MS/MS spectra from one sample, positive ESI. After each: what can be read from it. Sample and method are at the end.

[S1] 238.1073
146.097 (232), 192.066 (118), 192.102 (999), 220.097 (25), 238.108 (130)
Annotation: C12H16NO4+; most likely C12H15NO4 as [M+H]+. No structure assigned. Likely class: Carboxylic acids and derivatives. Estimated probability 0.98. Retention time: 374 s.
Peak formulas, by exact mass: 146.097 C10H12N+ | 192.066 C10H10NO3+ | 192.102 C11H14NO2+ | 238.108 C12H16NO4+ precursor
Ranked candidates for C12H15NO4 [M+H]+: 1-carboxyethylphenylalanine, CC(NC(Cc1ccccc1)C(=O)O)C(=O)O: 30% | not listed: 70%

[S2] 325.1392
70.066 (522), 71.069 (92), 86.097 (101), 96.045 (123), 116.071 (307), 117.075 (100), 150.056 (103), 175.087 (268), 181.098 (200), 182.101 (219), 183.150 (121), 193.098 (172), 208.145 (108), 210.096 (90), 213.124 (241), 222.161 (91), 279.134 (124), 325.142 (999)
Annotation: Ion formula probably C15H21N2O6+. Estimated probability 0.88. Retention time: 375 s.
Peak formulas, by exact mass: 70.066 C4H8N+ | 86.097 C5H12N+ | 96.045 C5H6NO+ | 116.071 C5H10NO2+ | 150.056 C8H8NO2+ | 175.087 C10H11N2O+ | 181.098 C9H13N2O2+ | 193.098 C10H13N2O2+ | 213.124 C10H17N2O3+ | 325.142 C15H21N2O6+ precursor

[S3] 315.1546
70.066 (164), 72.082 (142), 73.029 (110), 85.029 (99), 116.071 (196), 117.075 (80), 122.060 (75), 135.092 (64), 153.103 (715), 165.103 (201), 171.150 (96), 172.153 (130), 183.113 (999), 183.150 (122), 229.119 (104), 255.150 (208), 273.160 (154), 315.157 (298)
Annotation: C14H23N2O6+; most likely C14H22N2O6 as [M+H]+. No structure assigned. Estimated probability 0.88. Retention time: 377 s.
Peak formulas, by exact mass: 70.066 C4H8N+ | 72.082 C4H10N+ | 73.029 C3H5O2+ | 85.029 C4H5O2+ | 116.071 C5H10NO2+ | 122.060 C7H8NO+ | 135.092 C8H11N2+ | 153.103 C8H13N2O+ | 165.103 C9H13N2O+ | 171.150 C9H19N2O+ | 183.113 C9H15N2O2+ | 183.150 C10H19N2O+ | 229.119 C10H17N2O4+ | 315.157 C14H23N2O6+ precursor

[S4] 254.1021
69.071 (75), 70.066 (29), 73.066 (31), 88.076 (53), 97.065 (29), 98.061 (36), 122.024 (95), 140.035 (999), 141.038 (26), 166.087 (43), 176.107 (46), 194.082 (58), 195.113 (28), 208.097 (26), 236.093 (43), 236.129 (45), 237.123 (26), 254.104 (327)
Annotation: C12H16NO5+; most likely C12H15NO5 as [M+H]+. No structure assigned. Estimated probability 0.88. Retention time: 378 s.
Peak formulas, by exact mass: 69.071 C5H9+ | 88.076 C4H10NO+ | 122.024 C6H4NO2+ | 140.035 C6H6NO3+ | 166.087 C9H12NO2+ | 176.107 C11H14NO+ | 194.082 C10H12NO3+ | 236.093 C12H14NO4+ | 254.104 C12H16NO5+ precursor

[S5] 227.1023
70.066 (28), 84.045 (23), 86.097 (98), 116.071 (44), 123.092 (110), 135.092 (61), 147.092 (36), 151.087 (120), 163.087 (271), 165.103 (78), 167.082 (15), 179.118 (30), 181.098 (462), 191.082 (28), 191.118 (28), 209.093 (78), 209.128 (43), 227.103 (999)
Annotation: Ion formula C10H15N2O4+; adduct and structure open. Estimated probability 1.00. Retention time: 381 s.
Peak formulas, by exact mass: 70.066 C4H8N+ | 84.045 C4H6NO+ | 86.097 C5H12N+ | 116.071 C5H10NO2+ | 123.092 C7H11N2+ | 135.092 C8H11N2+ | 147.092 C9H11N2+ | 151.087 C8H11N2O+ | 163.087 C9H11N2O+ | 165.103 C9H13N2O+ | 181.098 C9H13N2O2+ | 191.082 C10H11N2O2+ | 209.093 C10H13N2O3+ | 227.103 C10H15N2O4+ precursor

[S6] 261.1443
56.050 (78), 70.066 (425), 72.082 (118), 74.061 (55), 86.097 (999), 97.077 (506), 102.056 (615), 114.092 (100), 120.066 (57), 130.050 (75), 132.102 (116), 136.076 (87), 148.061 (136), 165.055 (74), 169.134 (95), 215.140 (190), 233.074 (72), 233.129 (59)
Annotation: C11H21N2O5+; most likely C11H20N2O5 as [M+H]+. No structure assigned. Likely class: Carboxylic acids and derivatives. Estimated probability 0.99. Retention time: 383 s.
Peak formulas, by exact mass: 56.050 C3H6N+ | 70.066 C4H8N+ | 72.082 C4H10N+ | 74.061 C3H8NO+ | 86.097 C5H12N+ | 97.077 C5H9N2+ | 102.056 C4H8NO2+ | 114.092 C6H12NO+ | 120.066 C4H10NO3+ | 130.050 C5H8NO3+ | 132.102 C6H14NO2+ | 136.076 C8H10NO+ | 148.061 C5H10NO4+ | 165.055 C9H9O3+ | 169.134 C9H17N2O+ | 215.140 C10H19N2O3+

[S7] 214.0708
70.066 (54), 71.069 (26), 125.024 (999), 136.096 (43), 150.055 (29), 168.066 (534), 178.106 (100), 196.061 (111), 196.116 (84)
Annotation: C9H12NO5+; most likely C9H11NO5 as [M+H]+. No structure assigned. Estimated probability 0.99. Retention time: 383 s.
Peak formulas, by exact mass: 70.066 C4H8N+ | 125.024 C6H5O3+ | 168.066 C8H10NO3+ | 196.061 C9H10NO4+
Ranked candidates for C9H11NO5 [M+H]+: CC(NC(=O)c1ccc(CO)o1)C(=O)O (in silico): 11% | not listed: 89%

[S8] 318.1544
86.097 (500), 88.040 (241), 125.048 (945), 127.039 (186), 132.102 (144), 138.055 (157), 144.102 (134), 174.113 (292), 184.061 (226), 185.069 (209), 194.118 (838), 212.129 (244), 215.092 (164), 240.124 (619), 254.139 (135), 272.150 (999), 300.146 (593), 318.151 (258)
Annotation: Ion formula C14H24NO7+; adduct and structure open. Likely class: Carboxylic acids and derivatives. Estimated probability 1.00. Retention time: 384 s.
Peak formulas, by exact mass: 86.097 C5H12N+ | 88.040 C3H6NO2+ | 125.048 C6H7NO2+• | 127.039 C6H7O3+ | 132.102 C6H14NO2+ | 138.055 C7H8NO2+ | 144.102 C7H14NO2+ | 174.113 C8H16NO3+ | 184.061 C8H10NO4+ | 185.069 C8H11NO4+• | 194.118 C11H16NO2+ | 212.129 C11H18NO3+ | 215.092 C10H15O5+ | 240.124 C12H18NO4+ | 254.139 C13H20NO4+ | 272.150 C13H22NO5+ | 300.146 C14H22NO6+

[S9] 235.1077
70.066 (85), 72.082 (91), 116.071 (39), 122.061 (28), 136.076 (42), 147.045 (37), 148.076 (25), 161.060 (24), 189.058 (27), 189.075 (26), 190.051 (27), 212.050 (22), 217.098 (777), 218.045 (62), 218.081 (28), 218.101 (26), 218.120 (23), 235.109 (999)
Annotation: Ion formula C12H15N2O3+; adduct and structure open. Estimated probability 0.99. Retention time: 386 s.
Peak formulas, by exact mass: 70.066 C4H8N+ | 72.082 C4H10N+ | 116.071 C5H10NO2+ | 136.076 C8H10NO+ | 147.045 C9H7O2+ | 217.098 C12H13N2O2+ | 235.109 C12H15N2O3+ precursor

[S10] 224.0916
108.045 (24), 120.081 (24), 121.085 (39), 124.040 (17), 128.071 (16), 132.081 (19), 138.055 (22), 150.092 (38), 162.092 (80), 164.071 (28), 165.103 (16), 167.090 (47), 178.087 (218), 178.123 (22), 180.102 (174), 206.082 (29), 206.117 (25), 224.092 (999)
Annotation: C11H14NO4+; most likely C11H13NO4 as [M+H]+. No structure assigned. Estimated probability 0.83. Retention time: 388 s.
Peak formulas, by exact mass: 108.045 C6H6NO+ | 120.081 C8H10N+ | 124.040 C6H6NO2+ | 128.071 C6H10NO2+ | 132.081 C9H10N+ | 138.055 C7H8NO2+ | 150.092 C9H12NO+ | 162.092 C10H12NO+ | 164.071 C9H10NO2+ | 178.087 C10H12NO2+ | 180.102 C10H14NO2+ | 206.082 C11H12NO3+ | 224.092 C11H14NO4+ precursor

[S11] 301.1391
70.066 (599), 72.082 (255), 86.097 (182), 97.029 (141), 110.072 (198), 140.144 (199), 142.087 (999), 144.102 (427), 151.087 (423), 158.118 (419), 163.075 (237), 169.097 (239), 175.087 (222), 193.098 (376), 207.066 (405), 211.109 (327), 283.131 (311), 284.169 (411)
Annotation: Ion formula probably C13H21N2O6+. Estimated probability 0.81. Retention time: 388 s.
Peak formulas, by exact mass: 70.066 C4H8N+ | 72.082 C4H10N+ | 86.097 C5H12N+ | 97.029 C5H5O2+ | 140.144 C9H18N+ | 142.087 C7H12NO2+ | 144.102 C7H14NO2+ | 151.087 C8H11N2O+ | 158.118 C8H16NO2+ | 163.075 C10H11O2+ | 169.097 C8H13N2O2+ | 175.087 C10H11N2O+ | 193.098 C10H13N2O2+ | 207.066 C11H11O4+ | 211.109 C10H15N2O3+ | 283.131 C13H19N2O5+

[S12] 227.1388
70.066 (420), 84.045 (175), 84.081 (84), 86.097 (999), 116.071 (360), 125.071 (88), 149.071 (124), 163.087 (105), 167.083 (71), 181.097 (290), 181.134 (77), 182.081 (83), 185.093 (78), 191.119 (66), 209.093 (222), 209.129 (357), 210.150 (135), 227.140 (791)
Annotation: Ion formula C11H19N2O3+; adduct and structure open. Estimated probability 1.00. Retention time: 390 s.
Peak formulas, by exact mass: 70.066 C4H8N+ | 84.045 C4H6NO+ | 84.081 C5H10N+ | 86.097 C5H12N+ | 116.071 C5H10NO2+ | 125.071 C6H9N2O+ | 149.071 C8H9N2O+ | 163.087 C9H11N2O+ | 181.097 C9H13N2O2+ | 181.134 C10H17N2O+ | 182.081 C9H12NO3+ | 185.093 C8H13N2O3+ | 191.119 C11H15N2O+ | 209.129 C11H17N2O2+ | 227.140 C11H19N2O3+ precursor

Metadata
Source given for the study: cereal vinegar sediment (food)
Mass spectrometer: Q Exactive HF-X
Sample metadata: method: positive mode, HSS T3, Q Exactive HF-X; extract: 80% methanol; material: cereal vinegar sediment
Study: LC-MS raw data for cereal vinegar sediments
Tags: cereal vinegar sediment, LC-MS
Accession: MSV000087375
